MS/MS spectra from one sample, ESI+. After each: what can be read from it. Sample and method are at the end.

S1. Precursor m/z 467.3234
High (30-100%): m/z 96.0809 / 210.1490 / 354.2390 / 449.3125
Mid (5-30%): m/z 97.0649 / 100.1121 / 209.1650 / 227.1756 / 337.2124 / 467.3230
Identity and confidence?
Ion C24H43N4O5+, likely [M+H]+ of C24H42N4O5; structure open. Confidence 0.89. Retention 4.1 min.
Peak formulas, by exact mass: 96.0809 C6H10N+; 97.0649 C6H9O+; 100.1121 C6H14N+; 209.1650 C12H21N2O+; 210.1490 C12H20NO2+; 227.1756 C12H23N2O2+; 337.2124 C18H29N2O4+; 354.2390 C18H32N3O4+; 449.3125 C24H41N4O4+; 467.3230 C24H43N4O5+ precursor

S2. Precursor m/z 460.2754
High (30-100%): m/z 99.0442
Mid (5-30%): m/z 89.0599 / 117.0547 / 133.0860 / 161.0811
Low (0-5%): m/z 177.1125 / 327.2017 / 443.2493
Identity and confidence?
Ion C19H42NO11+, likely [M+NH4]+ of C19H38O11; structure open. Confidence 0.94. Retention 4.2 min.
Candidates for C19H38O11 [M+NH4]+, with the chance of each: O=C(O)CCOCCOCCOCCOCCOCCOCCOCCOCCO 20%; O=C(CCOCCOCCOCCOCCO)OCCOCCOCCOCCO (in silico) 15%; something else 65%
Peak formulas, by exact mass: 89.0599 C4H9O2+; 99.0442 C5H7O2+; 117.0547 C5H9O3+; 133.0860 C6H13O3+; 161.0811 C7H13O4+; 327.2017 C14H31O8+

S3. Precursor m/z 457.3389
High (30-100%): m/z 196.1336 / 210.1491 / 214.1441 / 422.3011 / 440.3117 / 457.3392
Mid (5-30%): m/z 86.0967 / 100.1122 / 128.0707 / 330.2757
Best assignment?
Ion C23H45N4O5+, likely [M+H]+ of C23H44N4O5; structure open. Confidence 0.85. Retention 4.2 min.
Peak formulas, by exact mass: 86.0967 C5H12N+; 100.1122 C6H14N+; 128.0707 C6H10NO2+; 196.1336 C11H18NO2+; 210.1491 C12H20NO2+; 214.1441 C11H20NO3+; 330.2757 C17H36N3O3+; 422.3011 C23H40N3O4+; 440.3117 C23H42N3O5+; 457.3392 C23H45N4O5+ precursor

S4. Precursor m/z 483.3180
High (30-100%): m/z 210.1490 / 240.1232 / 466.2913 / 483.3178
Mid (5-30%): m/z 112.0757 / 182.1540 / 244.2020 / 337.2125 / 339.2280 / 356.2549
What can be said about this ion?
Ion C24H43N4O6+, likely [M+H]+ of C24H42N4O6; structure open. Confidence 0.74. Retention 4.2 min.
Peak formulas, by exact mass: 112.0757 C6H10NO+; 182.1540 C11H20NO+; 210.1490 C12H20NO2+; 240.1232 C12H18NO4+; 244.2020 C12H26N3O2+; 337.2125 C18H29N2O4+; 339.2280 C18H31N2O4+; 356.2549 C18H34N3O4+; 466.2913 C24H40N3O6+; 483.3178 C24H43N4O6+ precursor

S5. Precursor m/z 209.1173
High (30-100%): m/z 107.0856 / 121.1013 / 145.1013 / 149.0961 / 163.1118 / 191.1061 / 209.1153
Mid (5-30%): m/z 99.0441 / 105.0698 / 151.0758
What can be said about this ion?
Unassigned. Retention 4.2 min.

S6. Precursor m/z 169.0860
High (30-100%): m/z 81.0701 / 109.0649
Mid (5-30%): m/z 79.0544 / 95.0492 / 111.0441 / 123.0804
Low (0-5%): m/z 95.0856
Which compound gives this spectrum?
Level 3: related to the [M+H-H2O]+ ion of Vanylglycol, COc1cc(C(O)CO)ccc1O, with +H2 (+2.0157 Da). That gives C9H13O3+. Treat the relationship as a lead only. Retention 4.3 min.
Peak formulas, by exact mass: 79.0544 C6H7+; 81.0701 C6H9+; 95.0492 C6H7O+; 109.0649 C7H9O+; 111.0441 C6H7O2+; 123.0804 C8H11O+

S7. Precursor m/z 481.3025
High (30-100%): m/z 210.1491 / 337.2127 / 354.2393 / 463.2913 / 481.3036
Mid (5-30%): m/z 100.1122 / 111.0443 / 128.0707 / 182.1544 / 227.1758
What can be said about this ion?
Level 4: C24H40N4O6 | [M+H]+. Retention 4.3 min.
Peak formulas, by exact mass: 100.1122 C6H14N+; 111.0443 C6H7O2+; 128.0707 C6H10NO2+; 182.1544 C11H20NO+; 210.1491 C12H20NO2+; 227.1758 C12H23N2O2+; 337.2127 C18H29N2O4+; 354.2393 C18H32N3O4+; 463.2913 C24H39N4O5+; 481.3036 C24H41N4O6+ precursor

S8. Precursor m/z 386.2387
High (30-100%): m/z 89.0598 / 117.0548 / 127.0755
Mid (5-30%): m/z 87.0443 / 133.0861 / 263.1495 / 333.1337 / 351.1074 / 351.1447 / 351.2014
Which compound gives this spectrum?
Ion C16H36NO9+, likely [M+NH4]+ of C16H32O9; structure open. Class: Organooxygen compounds. Confidence 0.94. Retention 4.3 min.
Peak formulas, by exact mass: 87.0443 C4H7O2+; 89.0598 C4H9O2+; 117.0548 C5H9O3+; 127.0755 C7H11O2+; 133.0861 C6H13O3+; 351.2014 C16H31O8+

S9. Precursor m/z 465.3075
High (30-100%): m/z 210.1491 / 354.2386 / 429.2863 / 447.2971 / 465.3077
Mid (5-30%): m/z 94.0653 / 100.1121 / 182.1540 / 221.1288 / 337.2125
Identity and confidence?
Ion C24H41N4O5+, likely [M+H]+ of C24H40N4O5; structure open. Confidence 0.71. Retention 4.3 min.
Peak formulas, by exact mass: 94.0653 C6H8N+; 100.1121 C6H14N+; 182.1540 C11H20NO+; 210.1491 C12H20NO2+; 221.1288 C12H17N2O2+; 337.2125 C18H29N2O4+; 354.2386 C18H32N3O4+; 429.2863 C24H37N4O3+; 447.2971 C24H39N4O4+; 465.3077 C24H41N4O5+ precursor

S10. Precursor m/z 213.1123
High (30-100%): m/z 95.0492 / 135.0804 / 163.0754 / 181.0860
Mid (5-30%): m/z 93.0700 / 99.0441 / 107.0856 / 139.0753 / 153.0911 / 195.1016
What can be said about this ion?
Composition C11H17O4+; not identified further. Confidence 1.00. Retention 4.3 min.
Peak formulas, by exact mass: 93.0700 C7H9+; 95.0492 C6H7O+; 99.0441 C5H7O2+; 107.0856 C8H11+; 135.0804 C9H11O+; 139.0753 C8H11O2+; 153.0911 C9H13O2+; 163.0754 C10H11O2+; 181.0860 C10H13O3+; 195.1016 C11H15O3+

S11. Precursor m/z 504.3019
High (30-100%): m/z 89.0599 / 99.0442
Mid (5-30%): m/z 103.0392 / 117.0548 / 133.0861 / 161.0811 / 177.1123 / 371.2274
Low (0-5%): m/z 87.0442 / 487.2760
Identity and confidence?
Ion C21H46NO12+, likely [M+NH4]+ of C21H42O12; structure open. Confidence 0.94. Retention 4.4 min.
Candidates for C21H42O12 [M+NH4]+, with the chance of each: O=C(O)CCOCCOCCOCCOCCOCCOCCOCCOCCOCCO 26%; O=C(CCOCCOCCOCCOCCOCCOCCOCCOCCO)OCCO (in silico) 7%; something else 67%
Peak formulas, by exact mass: 89.0599 C4H9O2+; 99.0442 C5H7O2+; 103.0392 C4H7O3+; 117.0548 C5H9O3+; 133.0861 C6H13O3+; 161.0811 C7H13O4+; 177.1123 C8H17O4+; 371.2274 C16H35O9+

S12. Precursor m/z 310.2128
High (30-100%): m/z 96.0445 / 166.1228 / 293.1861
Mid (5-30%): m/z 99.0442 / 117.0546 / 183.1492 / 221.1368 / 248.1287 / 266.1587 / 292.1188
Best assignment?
Composition C16H28N3O3+; not identified further. Confidence 0.99. Retention 4.4 min.
Peak formulas, by exact mass: 96.0445 C5H6NO+; 99.0442 C5H7O2+; 117.0546 C5H9O3+; 166.1228 C10H16NO+; 183.1492 C10H19N2O+; 293.1861 C16H25N2O3+

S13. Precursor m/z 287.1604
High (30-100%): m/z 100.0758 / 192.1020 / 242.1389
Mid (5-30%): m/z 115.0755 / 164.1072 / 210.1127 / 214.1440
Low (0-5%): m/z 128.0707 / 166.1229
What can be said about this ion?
Tentative composition C13H23N2O5+. Confidence 0.80. Retention 4.4 min.
Peak formulas, by exact mass: 100.0758 C5H10NO+; 115.0755 C6H11O2+; 128.0707 C6H10NO2+; 164.1072 C10H14NO+; 166.1229 C10H16NO+; 192.1020 C11H14NO2+; 210.1127 C11H16NO3+; 214.1440 C11H20NO3+; 242.1389 C12H20NO4+

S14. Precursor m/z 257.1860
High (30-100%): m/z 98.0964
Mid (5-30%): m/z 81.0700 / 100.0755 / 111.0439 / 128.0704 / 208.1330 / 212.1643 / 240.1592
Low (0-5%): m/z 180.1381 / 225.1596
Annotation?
Ion C13H25N2O3+, likely [M+H]+ of C13H24N2O3; structure open. Confidence 0.89. Retention 4.5 min.
Peak formulas, by exact mass: 81.0700 C6H9+; 98.0964 C6H12N+; 100.0755 C5H10NO+; 111.0439 C6H7O2+; 128.0704 C6H10NO2+; 180.1381 C11H18NO+; 208.1330 C12H18NO2+; 212.1643 C12H22NO2+; 225.1596 C12H21N2O2+; 240.1592 C13H22NO3+

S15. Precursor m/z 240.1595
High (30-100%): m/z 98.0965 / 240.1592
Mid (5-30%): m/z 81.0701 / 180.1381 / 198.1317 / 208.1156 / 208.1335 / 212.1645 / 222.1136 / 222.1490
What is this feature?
Composition C13H22NO3+; not identified further. Confidence 1.00. Retention 4.5 min.
Peak formulas, by exact mass: 81.0701 C6H9+; 98.0965 C6H12N+; 180.1381 C11H18NO+; 208.1335 C12H18NO2+; 212.1645 C12H22NO2+; 222.1490 C13H20NO2+; 240.1592 C13H22NO3+ precursor

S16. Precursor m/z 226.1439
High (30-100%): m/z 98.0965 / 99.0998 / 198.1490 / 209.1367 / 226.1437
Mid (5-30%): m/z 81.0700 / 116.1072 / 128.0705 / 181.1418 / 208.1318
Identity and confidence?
Composition C12H20NO3+; not identified further. Confidence 1.00. Retention 4.5 min.
Peak formulas, by exact mass: 81.0700 C6H9+; 98.0965 C6H12N+; 116.1072 C6H14NO+; 128.0705 C6H10NO2+; 198.1490 C11H20NO2+; 226.1437 C12H20NO3+ precursor

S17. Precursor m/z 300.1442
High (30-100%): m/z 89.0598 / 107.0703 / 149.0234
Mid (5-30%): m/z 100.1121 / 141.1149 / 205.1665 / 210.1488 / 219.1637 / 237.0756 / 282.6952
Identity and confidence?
Ion C14H22NO6+, likely [M+NH4]+ of C14H18O6; structure open. Confidence 0.96. Retention 4.5 min.
Peak formulas, by exact mass: 89.0598 C4H9O2+; 107.0703 C4H11O3+; 149.0234 C8H5O3+; 210.1488 C12H20NO2+; 237.0756 C12H13O5+

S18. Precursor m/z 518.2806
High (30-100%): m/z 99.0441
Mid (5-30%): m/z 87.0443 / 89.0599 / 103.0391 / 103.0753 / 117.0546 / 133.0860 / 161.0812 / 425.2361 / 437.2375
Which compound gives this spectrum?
Ion C21H44NO13+, likely [M+NH4]+ of C21H40O13; structure open. Confidence 0.94. Retention 4.6 min.
Peak formulas, by exact mass: 87.0443 C4H7O2+; 89.0599 C4H9O2+; 99.0441 C5H7O2+; 103.0391 C4H7O3+; 103.0753 C5H11O2+; 117.0546 C5H9O3+; 133.0860 C6H13O3+; 161.0812 C7H13O4+; 437.2375 C20H37O10+

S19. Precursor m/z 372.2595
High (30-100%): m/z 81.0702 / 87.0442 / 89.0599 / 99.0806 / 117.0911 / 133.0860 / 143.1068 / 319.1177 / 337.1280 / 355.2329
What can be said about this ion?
Ion C16H38NO8+, likely [M+NH4]+ of C16H34O8; structure open. Confidence 0.98. Retention 4.6 min.
Peak formulas, by exact mass: 81.0702 C6H9+; 87.0442 C4H7O2+; 89.0599 C4H9O2+; 99.0806 C6H11O+; 117.0911 C6H13O2+; 133.0860 C6H13O3+; 143.1068 C8H15O2+; 355.2329 C16H35O8+

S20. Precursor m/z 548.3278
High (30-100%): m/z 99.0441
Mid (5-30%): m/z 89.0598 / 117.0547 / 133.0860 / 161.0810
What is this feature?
Ion C23H50NO13+, likely [M+NH4]+ of C23H46O13; structure open. Confidence 0.96. Retention 4.6 min.
Candidates for C23H46O13 [M+NH4]+, with the chance of each: O=C(O)CCOCCOCCOCCOCCOCCOCCOCCOCCOCCOCCO 13%; O=C(CCOCCOCCOCCOCCOCCOCCOCCOCCOCCO)OCCO (in silico) 8%; something else 79%
Peak formulas, by exact mass: 89.0598 C4H9O2+; 99.0441 C5H7O2+; 117.0547 C5H9O3+; 133.0860 C6H13O3+; 161.0810 C7H13O4+

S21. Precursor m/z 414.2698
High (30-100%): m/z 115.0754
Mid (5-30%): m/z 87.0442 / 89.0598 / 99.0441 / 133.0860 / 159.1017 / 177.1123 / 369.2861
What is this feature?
Ion C18H40NO9+, likely [M+NH4]+ of C18H36O9; structure open. Confidence 0.97. Retention 4.7 min.
Candidates for C18H36O9 [M+NH4]+, with the chance of each: C=COCCOCCOCCOCCOCCOCCOCCOCCO 17%; CCCC(=O)OCCOCCOCCOCCOCCOCCOCCO 8%; CC(=O)CCOCCOCCOCCOCCOCCOCCOCCO (in silico) 4%; something else 71%
Peak formulas, by exact mass: 87.0442 C4H7O2+; 89.0598 C4H9O2+; 99.0441 C5H7O2+; 115.0754 C6H11O2+; 133.0860 C6H13O3+; 159.1017 C8H15O3+; 177.1123 C8H17O4+

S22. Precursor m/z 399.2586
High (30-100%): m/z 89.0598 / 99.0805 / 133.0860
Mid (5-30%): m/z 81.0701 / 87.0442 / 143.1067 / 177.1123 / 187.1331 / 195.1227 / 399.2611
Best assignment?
Composition C18H39O9+; not identified further. Confidence 0.97. Retention 4.7 min.
Peak formulas, by exact mass: 81.0701 C6H9+; 87.0442 C4H7O2+; 89.0598 C4H9O2+; 99.0805 C6H11O+; 133.0860 C6H13O3+; 143.1067 C8H15O2+; 177.1123 C8H17O4+; 187.1331 C10H19O3+; 195.1227 C8H19O5+; 399.2611 C18H39O9+ precursor

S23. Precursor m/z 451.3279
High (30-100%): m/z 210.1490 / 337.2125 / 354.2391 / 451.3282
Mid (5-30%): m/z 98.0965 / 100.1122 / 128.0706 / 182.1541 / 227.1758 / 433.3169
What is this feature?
Ion C24H43N4O4+, likely [M+H]+ of C24H42N4O4; structure open. Class: Lactams. Confidence 0.84. Retention 4.8 min.
Candidates for C24H42N4O4 [M+H]+, with the chance of each: O=C1CCCCC(=O)NCCCCCCNC(=O)CCCCC(=O)NCCCCC=CN1 (in silico) 15%; something else 85%
Peak formulas, by exact mass: 98.0965 C6H12N+; 100.1122 C6H14N+; 128.0706 C6H10NO2+; 182.1541 C11H20NO+; 210.1490 C12H20NO2+; 227.1758 C12H23N2O2+; 337.2125 C18H29N2O4+; 354.2391 C18H32N3O4+; 433.3169 C24H41N4O3+; 451.3282 C24H43N4O4+ precursor

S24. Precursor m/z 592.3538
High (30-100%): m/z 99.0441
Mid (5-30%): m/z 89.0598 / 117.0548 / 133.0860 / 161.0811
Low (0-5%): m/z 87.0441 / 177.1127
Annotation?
Ion C25H54NO14+, likely [M+NH4]+ of C25H50O14; structure open. Class: Carboxylic acids and derivatives. Confidence 0.98. Retention 4.8 min.
Candidates for C25H50O14 [M+NH4]+, with the chance of each: O=C(O)CCOCCOCCOCCOCCOCCOCCOCCOCCOCCOCCOCCO 9%; COC(=O)COCCOCCOCCOCCOCCOCCOCCOCCOCCOCCOCCO 4%; O=C(CCOCCOCCOCCOCCOCCOCCO)OCCOCCOCCOCCOCCO (in silico) 3%; something else 84%
Peak formulas, by exact mass: 89.0598 C4H9O2+; 99.0441 C5H7O2+; 117.0548 C5H9O3+; 133.0860 C6H13O3+; 161.0811 C7H13O4+

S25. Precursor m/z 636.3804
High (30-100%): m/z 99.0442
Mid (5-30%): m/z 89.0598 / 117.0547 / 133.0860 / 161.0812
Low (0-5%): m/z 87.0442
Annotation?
Ion C27H58NO15+, likely [M+NH4]+ of C27H54O15; structure open. Class: Carboxylic acids and derivatives. Confidence 0.99. Retention 4.9 min.
Candidates for C27H54O15 [M+NH4]+, with the chance of each: O=C(O)CCOCCOCCOCCOCCOCCOCCOCCOCCOCCOCCOCCOCCO 30%; O=C(CCOCCOCCOCCOCCOCCOCCO)OCCOCCOCCOCCOCCOCCO (in silico) 4%; O=C(CCOCCOCCOCCOCCOCCOCCOCCOCCOCCOCCOCCO)OCCO (in silico) 3%; something else 63%
Peak formulas, by exact mass: 89.0598 C4H9O2+; 99.0442 C5H7O2+; 117.0547 C5H9O3+; 133.0860 C6H13O3+; 161.0812 C7H13O4+

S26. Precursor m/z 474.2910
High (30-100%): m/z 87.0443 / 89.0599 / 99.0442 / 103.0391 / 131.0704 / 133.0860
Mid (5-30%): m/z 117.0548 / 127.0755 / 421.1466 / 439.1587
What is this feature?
Ion C20H44NO11+, likely [M+NH4]+ of C20H40O11; structure open. Confidence 0.93. Retention 5.0 min.
Candidates for C20H40O11 [M+NH4]+, with the chance of each: COC(=O)CCOCCOCCOCCOCCOCCOCCOCCOCCO 45%; something else 55%
Peak formulas, by exact mass: 87.0443 C4H7O2+; 89.0599 C4H9O2+; 99.0442 C5H7O2+; 103.0391 C4H7O3+; 117.0548 C5H9O3+; 127.0755 C7H11O2+; 131.0704 C6H11O3+; 133.0860 C6H13O3+

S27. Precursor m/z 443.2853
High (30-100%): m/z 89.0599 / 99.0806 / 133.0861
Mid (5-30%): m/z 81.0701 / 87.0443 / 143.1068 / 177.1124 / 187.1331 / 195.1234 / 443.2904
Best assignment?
Ion C20H43O10+, likely [M+H]+ of C20H42O10; structure open. Confidence 0.97. Retention 5.0 min.
Candidates for C20H42O10 [M+H]+, with the chance of each: CCC(CO)(COCCOCCOCCO)COCCOCCOCCOCCO (in silico) 8%; CCC(COCCOCCO)(COCCOCCO)COCCOCCOCCO 7%; CCC(O)COCCOCCOCCOCCOCCOCCOCCOCCO 4%; OCCOCCOCCOCCOCCCCC(O)COCCOCCOCCO (in silico) 3%; something else 78%
Peak formulas, by exact mass: 81.0701 C6H9+; 87.0443 C4H7O2+; 89.0599 C4H9O2+; 99.0806 C6H11O+; 133.0861 C6H13O3+; 143.1068 C8H15O2+; 177.1124 C8H17O4+; 187.1331 C10H19O3+; 195.1234 C8H19O5+; 443.2904 C20H43O10+ precursor

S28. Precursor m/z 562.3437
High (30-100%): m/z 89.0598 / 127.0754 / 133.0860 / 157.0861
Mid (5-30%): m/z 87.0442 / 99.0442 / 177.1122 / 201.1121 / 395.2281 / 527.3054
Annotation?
Ion C24H52NO13+, likely [M+NH4]+ of C24H48O13; structure open. Confidence 0.91. Retention 5.1 min.
Peak formulas, by exact mass: 87.0442 C4H7O2+; 89.0598 C4H9O2+; 99.0442 C5H7O2+; 127.0754 C7H11O2+; 133.0860 C6H13O3+; 157.0861 C8H13O3+; 177.1122 C8H17O4+; 201.1121 C10H17O4+; 527.3054 C24H47O12+

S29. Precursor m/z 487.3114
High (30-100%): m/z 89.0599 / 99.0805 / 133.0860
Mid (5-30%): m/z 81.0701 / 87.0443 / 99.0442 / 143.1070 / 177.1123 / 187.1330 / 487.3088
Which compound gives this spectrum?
Ion C22H47O11+, likely [M+H]+ of C22H46O11; structure open. Class: Organooxygen compounds. Confidence 0.97. Retention 5.2 min.
Peak formulas, by exact mass: 81.0701 C6H9+; 87.0443 C4H7O2+; 89.0599 C4H9O2+; 99.0442 C5H7O2+; 99.0805 C6H11O+; 133.0860 C6H13O3+; 143.1070 C8H15O2+; 177.1123 C8H17O4+; 187.1330 C10H19O3+; 487.3088 C22H47O11+ precursor

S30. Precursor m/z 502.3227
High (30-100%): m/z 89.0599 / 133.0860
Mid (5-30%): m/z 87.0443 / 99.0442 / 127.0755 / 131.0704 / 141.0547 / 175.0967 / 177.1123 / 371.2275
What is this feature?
Composition C22H48NO11+; not identified further. Confidence 1.00. Retention 5.3 min.
Candidates, with the chance of each: NCCOCCOCCOCCOCCOCCOCCOCCOCCOCCOCCO as [M+H]+ 14%; C=COCCOCCOCCOCCOCCOCCOCCOCCOCCOCCO as [M+NH4]+ 14%; 1,4,7,10,13,16,19,22,25,28,31-undecaoxacyclotritriacontane, C1COCCOCCOCCOCCOCCOCCOCCOCCOCCOCCO1 as [M+NH4]+ 6%; CC(C)(C)OC(=O)COCCOCCOCCOCCOCCOCCOCCOCCO as [M+NH4]+ 3%; something else 63%
Peak formulas, by exact mass: 87.0443 C4H7O2+; 89.0599 C4H9O2+; 99.0442 C5H7O2+; 127.0755 C7H11O2+; 131.0704 C6H11O3+; 133.0860 C6H13O3+; 141.0547 C7H9O3+; 175.0967 C8H15O4+; 177.1123 C8H17O4+; 371.2275 C16H35O9+

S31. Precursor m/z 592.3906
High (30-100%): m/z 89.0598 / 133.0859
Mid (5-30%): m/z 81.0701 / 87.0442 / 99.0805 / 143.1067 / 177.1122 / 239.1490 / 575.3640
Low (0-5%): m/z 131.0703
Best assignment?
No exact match. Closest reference: dodecaethylene glycol, OCCOCCOCCOCCOCCOCCOCCOCCOCCOCCOCCOCCO ([M+NH4]+ 564.3590), shifted by +28.0313 (+C2H4). Likely C26H54O13, observed as [M+NH4]+. The link is tentative. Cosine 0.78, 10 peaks. Retention 5.4 min.
Peak formulas, by exact mass: 87.0442 C4H7O2+; 89.0598 C4H9O2+; 131.0703 C6H11O3+; 133.0859 C6H13O3+; 177.1122 C8H17O4+; 575.3640 C26H55O13+

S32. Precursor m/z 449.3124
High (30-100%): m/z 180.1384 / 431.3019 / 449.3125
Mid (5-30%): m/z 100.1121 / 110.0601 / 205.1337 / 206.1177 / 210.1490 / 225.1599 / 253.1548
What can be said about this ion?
Composition C24H41N4O4+; not identified further. Confidence 0.99. Retention 5.5 min.
Peak formulas, by exact mass: 100.1121 C6H14N+; 110.0601 C6H8NO+; 180.1384 C11H18NO+; 205.1337 C12H17N2O+; 206.1177 C12H16NO2+; 210.1490 C12H20NO2+; 225.1599 C12H21N2O2+; 253.1548 C13H21N2O3+; 431.3019 C24H39N4O3+; 449.3125 C24H41N4O4+ precursor

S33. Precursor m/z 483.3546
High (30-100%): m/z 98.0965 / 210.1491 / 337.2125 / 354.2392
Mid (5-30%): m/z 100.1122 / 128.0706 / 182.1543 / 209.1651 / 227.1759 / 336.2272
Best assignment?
Ion C25H47N4O5+, likely [M+H]+ of C25H46N4O5; structure open. Confidence 0.88. Retention 5.5 min.
Peak formulas, by exact mass: 98.0965 C6H12N+; 100.1122 C6H14N+; 128.0706 C6H10NO2+; 182.1543 C11H20NO+; 209.1651 C12H21N2O+; 210.1491 C12H20NO2+; 227.1759 C12H23N2O2+; 337.2125 C18H29N2O4+; 354.2392 C18H32N3O4+

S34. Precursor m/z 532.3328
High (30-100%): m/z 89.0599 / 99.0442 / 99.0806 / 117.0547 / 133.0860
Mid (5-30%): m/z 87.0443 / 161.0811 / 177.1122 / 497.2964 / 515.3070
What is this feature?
Ion C23H50NO12+, likely [M+NH4]+ of C23H46O12; structure open. Confidence 0.99. Retention 5.5 min.
Peak formulas, by exact mass: 87.0443 C4H7O2+; 89.0599 C4H9O2+; 99.0442 C5H7O2+; 99.0806 C6H11O+; 117.0547 C5H9O3+; 133.0860 C6H13O3+; 161.0811 C7H13O4+; 177.1122 C8H17O4+; 497.2964 C23H45O11+; 515.3070 C23H47O12+

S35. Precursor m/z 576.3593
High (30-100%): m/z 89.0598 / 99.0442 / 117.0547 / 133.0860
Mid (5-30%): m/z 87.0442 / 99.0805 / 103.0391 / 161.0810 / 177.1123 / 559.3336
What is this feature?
Ion C25H54NO13+, likely [M+NH4]+ of C25H50O13; structure open. Confidence 0.99. Retention 5.6 min.
Peak formulas, by exact mass: 87.0442 C4H7O2+; 89.0598 C4H9O2+; 99.0442 C5H7O2+; 99.0805 C6H11O+; 103.0391 C4H7O3+; 117.0547 C5H9O3+; 133.0860 C6H13O3+; 161.0810 C7H13O4+; 177.1123 C8H17O4+; 559.3336 C25H51O13+

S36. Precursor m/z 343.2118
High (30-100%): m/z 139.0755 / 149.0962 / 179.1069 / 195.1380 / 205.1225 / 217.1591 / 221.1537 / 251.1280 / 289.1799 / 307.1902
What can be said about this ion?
Ion C18H31O6+, likely [M+H]+ of C18H30O6; structure open. Confidence 0.91. Retention 5.6 min.
Peak formulas, by exact mass: 139.0755 C8H11O2+; 149.0962 C10H13O+; 179.1069 C11H15O2+; 195.1380 C12H19O2+; 217.1591 C15H21O+; 221.1537 C14H21O2+; 289.1799 C18H25O3+; 307.1902 C18H27O4+

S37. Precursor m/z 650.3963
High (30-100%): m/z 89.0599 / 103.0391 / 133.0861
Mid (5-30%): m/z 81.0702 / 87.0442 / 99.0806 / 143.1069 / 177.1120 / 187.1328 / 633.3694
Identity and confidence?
Ion C28H60NO15+, likely [M+NH4]+ of C28H56O15; structure open. Confidence 0.96. Retention 5.7 min.
Peak formulas, by exact mass: 81.0702 C6H9+; 87.0442 C4H7O2+; 89.0599 C4H9O2+; 99.0806 C6H11O+; 103.0391 C4H7O3+; 133.0861 C6H13O3+; 143.1069 C8H15O2+; 177.1120 C8H17O4+; 187.1328 C10H19O3+; 633.3694 C28H57O15+

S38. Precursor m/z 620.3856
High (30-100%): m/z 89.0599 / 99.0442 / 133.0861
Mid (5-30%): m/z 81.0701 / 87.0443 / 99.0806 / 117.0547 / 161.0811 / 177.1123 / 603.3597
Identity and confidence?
Ion C27H58NO14+, likely [M+NH4]+ of C27H54O14; structure open. Confidence 0.95. Retention 5.7 min.
Peak formulas, by exact mass: 81.0701 C6H9+; 87.0443 C4H7O2+; 89.0599 C4H9O2+; 99.0442 C5H7O2+; 99.0806 C6H11O+; 117.0547 C5H9O3+; 133.0861 C6H13O3+; 161.0811 C7H13O4+; 177.1123 C8H17O4+; 603.3597 C27H55O14+

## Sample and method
Source given for the study: environmental samples
Mass spectrometer: Q Exactive
Setting: coral reef
Material: reef water dissolved organic matter
Study: Moorea2021 Diel PearlJam Recharge
Repository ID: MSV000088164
